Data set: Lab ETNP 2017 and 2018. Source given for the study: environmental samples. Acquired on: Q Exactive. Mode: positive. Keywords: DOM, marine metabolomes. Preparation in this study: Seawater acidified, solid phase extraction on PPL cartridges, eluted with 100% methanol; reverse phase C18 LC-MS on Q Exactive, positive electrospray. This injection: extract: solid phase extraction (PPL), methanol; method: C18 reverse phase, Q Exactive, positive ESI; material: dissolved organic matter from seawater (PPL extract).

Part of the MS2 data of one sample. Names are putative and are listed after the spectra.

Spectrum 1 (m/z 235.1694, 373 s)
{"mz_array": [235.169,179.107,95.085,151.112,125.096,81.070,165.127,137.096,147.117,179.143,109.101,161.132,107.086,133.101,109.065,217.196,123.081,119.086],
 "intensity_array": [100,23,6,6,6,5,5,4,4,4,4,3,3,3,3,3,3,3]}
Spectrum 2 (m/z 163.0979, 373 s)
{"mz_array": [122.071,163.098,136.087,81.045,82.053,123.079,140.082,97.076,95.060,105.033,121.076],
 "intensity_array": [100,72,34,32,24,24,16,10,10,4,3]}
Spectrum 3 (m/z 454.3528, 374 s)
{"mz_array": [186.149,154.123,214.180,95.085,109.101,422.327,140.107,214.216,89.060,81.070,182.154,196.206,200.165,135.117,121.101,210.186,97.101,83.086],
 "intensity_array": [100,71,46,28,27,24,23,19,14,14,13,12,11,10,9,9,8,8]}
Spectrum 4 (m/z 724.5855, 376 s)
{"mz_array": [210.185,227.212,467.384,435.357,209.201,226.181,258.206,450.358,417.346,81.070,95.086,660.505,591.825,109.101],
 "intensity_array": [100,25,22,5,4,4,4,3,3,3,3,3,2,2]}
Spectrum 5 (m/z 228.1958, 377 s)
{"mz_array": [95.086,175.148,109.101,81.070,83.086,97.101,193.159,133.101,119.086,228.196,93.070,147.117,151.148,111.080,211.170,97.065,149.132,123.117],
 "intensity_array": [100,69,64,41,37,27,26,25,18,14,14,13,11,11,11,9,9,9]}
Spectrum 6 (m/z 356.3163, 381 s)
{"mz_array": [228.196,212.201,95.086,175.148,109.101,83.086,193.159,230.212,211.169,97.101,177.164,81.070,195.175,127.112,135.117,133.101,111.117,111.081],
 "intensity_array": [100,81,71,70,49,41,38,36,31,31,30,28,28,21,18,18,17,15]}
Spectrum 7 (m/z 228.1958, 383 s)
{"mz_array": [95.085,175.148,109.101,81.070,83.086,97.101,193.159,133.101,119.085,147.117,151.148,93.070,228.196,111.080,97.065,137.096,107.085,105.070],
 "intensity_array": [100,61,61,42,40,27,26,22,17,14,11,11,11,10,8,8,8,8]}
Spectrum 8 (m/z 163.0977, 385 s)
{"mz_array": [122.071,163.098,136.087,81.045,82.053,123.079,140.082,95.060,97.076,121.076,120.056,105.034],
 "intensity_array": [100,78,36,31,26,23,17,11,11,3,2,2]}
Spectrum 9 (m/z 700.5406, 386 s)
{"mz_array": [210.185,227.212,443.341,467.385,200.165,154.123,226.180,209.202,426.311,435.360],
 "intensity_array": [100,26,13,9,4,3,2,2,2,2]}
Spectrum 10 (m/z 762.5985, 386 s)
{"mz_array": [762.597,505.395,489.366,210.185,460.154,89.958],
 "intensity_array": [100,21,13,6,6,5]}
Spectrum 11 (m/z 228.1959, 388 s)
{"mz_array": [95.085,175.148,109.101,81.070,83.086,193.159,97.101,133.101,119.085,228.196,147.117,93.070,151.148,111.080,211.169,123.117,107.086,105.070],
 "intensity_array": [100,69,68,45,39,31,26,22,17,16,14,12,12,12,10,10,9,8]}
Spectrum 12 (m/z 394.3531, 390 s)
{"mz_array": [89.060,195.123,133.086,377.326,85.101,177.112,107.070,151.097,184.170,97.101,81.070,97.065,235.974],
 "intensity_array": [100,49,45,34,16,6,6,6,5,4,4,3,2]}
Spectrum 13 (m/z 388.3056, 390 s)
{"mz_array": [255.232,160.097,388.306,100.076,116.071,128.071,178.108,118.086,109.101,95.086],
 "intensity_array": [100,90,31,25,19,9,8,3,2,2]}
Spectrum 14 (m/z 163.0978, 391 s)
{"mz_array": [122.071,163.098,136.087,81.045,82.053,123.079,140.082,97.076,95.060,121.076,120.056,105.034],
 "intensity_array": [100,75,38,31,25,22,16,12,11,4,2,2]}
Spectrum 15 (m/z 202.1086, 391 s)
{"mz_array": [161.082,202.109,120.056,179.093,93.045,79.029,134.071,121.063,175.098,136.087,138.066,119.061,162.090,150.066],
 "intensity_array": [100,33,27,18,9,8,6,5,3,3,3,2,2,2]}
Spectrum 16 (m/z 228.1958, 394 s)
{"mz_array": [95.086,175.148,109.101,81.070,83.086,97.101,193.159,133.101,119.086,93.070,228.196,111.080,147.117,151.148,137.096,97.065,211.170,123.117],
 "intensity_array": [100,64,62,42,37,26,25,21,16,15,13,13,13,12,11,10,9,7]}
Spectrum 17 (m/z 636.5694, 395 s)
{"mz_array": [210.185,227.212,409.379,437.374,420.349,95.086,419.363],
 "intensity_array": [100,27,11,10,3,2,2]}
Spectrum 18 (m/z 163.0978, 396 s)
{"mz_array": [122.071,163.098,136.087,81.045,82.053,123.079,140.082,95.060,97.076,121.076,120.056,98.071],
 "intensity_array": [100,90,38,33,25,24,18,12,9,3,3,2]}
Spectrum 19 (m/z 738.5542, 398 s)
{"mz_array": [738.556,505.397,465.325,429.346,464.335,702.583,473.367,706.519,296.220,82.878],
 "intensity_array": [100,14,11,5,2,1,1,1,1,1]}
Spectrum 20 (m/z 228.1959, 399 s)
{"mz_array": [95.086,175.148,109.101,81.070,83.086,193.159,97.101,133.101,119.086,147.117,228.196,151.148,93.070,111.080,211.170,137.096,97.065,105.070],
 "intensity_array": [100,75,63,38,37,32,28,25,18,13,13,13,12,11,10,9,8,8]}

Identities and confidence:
1 (235.1694): Likely formula C15H22O2 ([M+H]+, ion C15H23O2+).
Possible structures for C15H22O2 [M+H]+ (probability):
29% 3,5-Ditert-butyl-4-hydroxybenzaldehyde, CC(C)(C)c1cc(C=O)cc(C(C)(C)C)c1O
9% 3,5-Di-tert-butylsalicylaldehyde, CC(C)(C)c1cc(C=O)c(O)c(C(C)(C)C)c1
62% not listed
Fragment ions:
81.070 C6H9+
95.085 C7H11+
107.086 C8H11+
109.065 C7H9O+
109.101 C8H13+
119.086 C9H11+
123.081 C8H11O+
125.096 C8H13O+
133.101 C10H13+
137.096 C9H13O+ loss of C6H10O
147.117 C11H15+ loss of C4H8O2
151.112 C10H15O+ loss of C5H8O
161.132 C12H17+ loss of C3H6O2
165.127 C11H17O+ loss of C4H6O
179.107 C11H15O2+ loss of C4H8
179.143 C12H19O+ loss of C3H4O
235.169 precursor
2 (163.0979): Ion formula C8H11N4+; adduct and structure open. Estimated probability 1.00.
Fragment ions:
81.045 C4H5N2+ loss of C4H6N2
95.060 C5H7N2+ loss of C3H4N2
97.076 C5H9N2+ loss of C3H2N2
122.071 C6H8N3+ loss of C2H3N
123.079 C6H9N3+•
136.087 C7H10N3+ loss of HCN
163.098 precursor
3 (454.3528): Level 4: C26H48NO5+.
Fragment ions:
81.070 C6H9+
83.086 C6H11+
95.085 C7H11+
97.101 C7H13+
109.101 C8H13+
121.101 C9H13+
135.117 C10H15+
154.123 C9H16NO+
182.154 C11H20NO+
186.149 C10H20NO2+
196.206 C13H26N+
200.165 C11H22NO2+
210.186 C13H24NO+
214.180 C12H24NO2+
214.216 C13H28NO+
422.327 C25H44NO4+ loss of CH4O
4 (724.5855): Unassigned.
5 (228.1958): Ion formula C13H26NO2+; adduct and structure open. Likely class: Fatty Acyls. Estimated probability 1.00.
Fragment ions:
81.070 C6H9+
83.086 C6H11+
93.070 C7H9+
95.086 C7H11+
97.065 C6H9O+
97.101 C7H13+
109.101 C8H13+
111.080 C7H11O+
119.086 C9H11+
123.117 C9H15+
133.101 C10H13+ loss of C3H13NO2
147.117 C11H15+ loss of C2H11NO2
149.132 C11H17+ loss of C2H9NO2
151.148 C11H19+ loss of C2H7NO2
175.148 C13H19+ loss of 2 H2O + NH3
193.159 C13H21O+ loss of H2O + NH3
211.170 C13H23O2+ loss of NH3
228.196 precursor
6 (356.3163): Ion formula C21H42NO3+; adduct and structure open. Estimated probability 0.94.
Fragment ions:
81.070 C6H9+
83.086 C6H11+
95.086 C7H11+
97.101 C7H13+
109.101 C8H13+
111.081 C7H11O+
111.117 C8H15+
127.112 C8H15O+
133.101 C10H13+
135.117 C10H15+
175.148 C13H19+
177.164 C13H21+
193.159 C13H21O+
195.175 C13H23O+
211.169 C13H23O2+
212.201 C13H26NO+
228.196 C13H26NO2+
230.212 C13H28NO2+
7 (228.1958): Ion formula C13H26NO2+; adduct and structure open. Likely class: Fatty Acyls. Estimated probability 1.00.
Fragment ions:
81.070 C6H9+
83.086 C6H11+
93.070 C7H9+
95.085 C7H11+
97.065 C6H9O+
97.101 C7H13+
105.070 C8H9+
107.085 C8H11+
109.101 C8H13+
111.080 C7H11O+
119.085 C9H11+
133.101 C10H13+ loss of C3H13NO2
147.117 C11H15+ loss of C2H11NO2
151.148 C11H19+ loss of C2H7NO2
175.148 C13H19+ loss of 2 H2O + NH3
193.159 C13H21O+ loss of H2O + NH3
228.196 precursor
8 (163.0977): Ion formula C8H11N4+; adduct and structure open.
Fragment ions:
81.045 C4H5N2+ loss of C4H6N2
95.060 C5H7N2+ loss of C3H4N2
97.076 C5H9N2+ loss of C3H2N2
122.071 C6H8N3+ loss of C2H3N
123.079 C6H9N3+•
136.087 C7H10N3+ loss of HCN
163.098 precursor
9 (700.5406): Unknown.
10 (762.5985): Unassigned.
11 (228.1959): Ion formula C13H26NO2+; adduct and structure open. Likely class: Fatty Acyls. Estimated probability 1.00.
Fragment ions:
81.070 C6H9+
83.086 C6H11+
93.070 C7H9+
95.085 C7H11+
97.101 C7H13+
105.070 C8H9+
107.086 C8H11+
109.101 C8H13+
111.080 C7H11O+
119.085 C9H11+
123.117 C9H15+
133.101 C10H13+ loss of C3H13NO2
147.117 C11H15+ loss of C2H11NO2
151.148 C11H19+ loss of C2H7NO2
175.148 C13H19+ loss of 2 H2O + NH3
193.159 C13H21O+ loss of H2O + NH3
211.169 C13H23O2+ loss of NH3
228.196 precursor
12 (394.3531): Likely formula C21H44O5 ([M+NH4]+, ion C21H48NO5+). Likely class: Organooxygen compounds. Estimated probability 0.95.
Possible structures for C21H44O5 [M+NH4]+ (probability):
13% 2-[2-[2-(2-tridecoxyethoxy)ethoxy]ethoxy]ethanol, CCCCCCCCCCCCCOCCOCCOCCOCCO
6% 2-[2-[2-(2-tridecan-7-yloxyethoxy)ethoxy]ethoxy]ethanol, CCCCCCC(CCCCCC)OCCOCCOCCOCCO
4% CCCCCCCCCCCC(C)OCCOCCOCCOCCO (in silico)
77% not listed
Fragment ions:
85.101 C6H13+
107.070 C4H11O3+
151.097 C6H15O4+
184.170 C11H22NO+
195.123 C8H19O5+
377.326 C21H45O5+ loss of NH3
13 (388.3056): Best ion formula, uncertain: C21H42NO5+.
Fragment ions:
100.076 C5H10NO+
116.071 C5H10NO2+
128.071 C6H10NO2+
160.097 C7H14NO3+
178.108 C7H16NO4+
255.232 C16H31O2+
388.306 precursor
14 (163.0978): Ion formula C8H11N4+; adduct and structure open. Estimated probability 1.00.
Fragment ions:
81.045 C4H5N2+ loss of C4H6N2
95.060 C5H7N2+ loss of C3H4N2
97.076 C5H9N2+ loss of C3H2N2
122.071 C6H8N3+ loss of C2H3N
123.079 C6H9N3+•
136.087 C7H10N3+ loss of HCN
163.098 precursor
15 (202.1086): Ion formula C10H12N5+; adduct and structure open. Estimated probability 0.99.
Fragment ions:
79.029 C4H3N2+
93.045 C5H5N2+
120.056 C6H6N3+ loss of C4H6N2
134.071 C7H8N3+ loss of C3H4N2
161.082 C8H9N4+ loss of C2H3N
202.109 precursor
16 (228.1958): Ion formula C13H26NO2+; adduct and structure open. Likely class: Fatty Acyls.
Fragment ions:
81.070 C6H9+
83.086 C6H11+
93.070 C7H9+
95.086 C7H11+
97.065 C6H9O+
97.101 C7H13+
109.101 C8H13+
111.080 C7H11O+
119.086 C9H11+
123.117 C9H15+
133.101 C10H13+ loss of C3H13NO2
147.117 C11H15+ loss of C2H11NO2
151.148 C11H19+ loss of C2H7NO2
175.148 C13H19+ loss of 2 H2O + NH3
193.159 C13H21O+ loss of H2O + NH3
211.170 C13H23O2+ loss of NH3
228.196 precursor
17 (636.5694): No annotation.
18 (163.0978): Ion formula C8H11N4+; adduct and structure open.
Fragment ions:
81.045 C4H5N2+ loss of C4H6N2
95.060 C5H7N2+ loss of C3H4N2
97.076 C5H9N2+ loss of C3H2N2
122.071 C6H8N3+ loss of C2H3N
123.079 C6H9N3+•
136.087 C7H10N3+ loss of HCN
163.098 precursor
19 (738.5542): Unknown.
20 (228.1959): Ion formula C13H26NO2+; adduct and structure open. Likely class: Fatty Acyls.
Fragment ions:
81.070 C6H9+
83.086 C6H11+
93.070 C7H9+
95.086 C7H11+
97.065 C6H9O+
97.101 C7H13+
105.070 C8H9+
109.101 C8H13+
111.080 C7H11O+
119.086 C9H11+
133.101 C10H13+ loss of C3H13NO2
147.117 C11H15+ loss of C2H11NO2
151.148 C11H19+ loss of C2H7NO2
175.148 C13H19+ loss of 2 H2O + NH3
193.159 C13H21O+ loss of H2O + NH3
211.170 C13H23O2+ loss of NH3
228.196 precursor
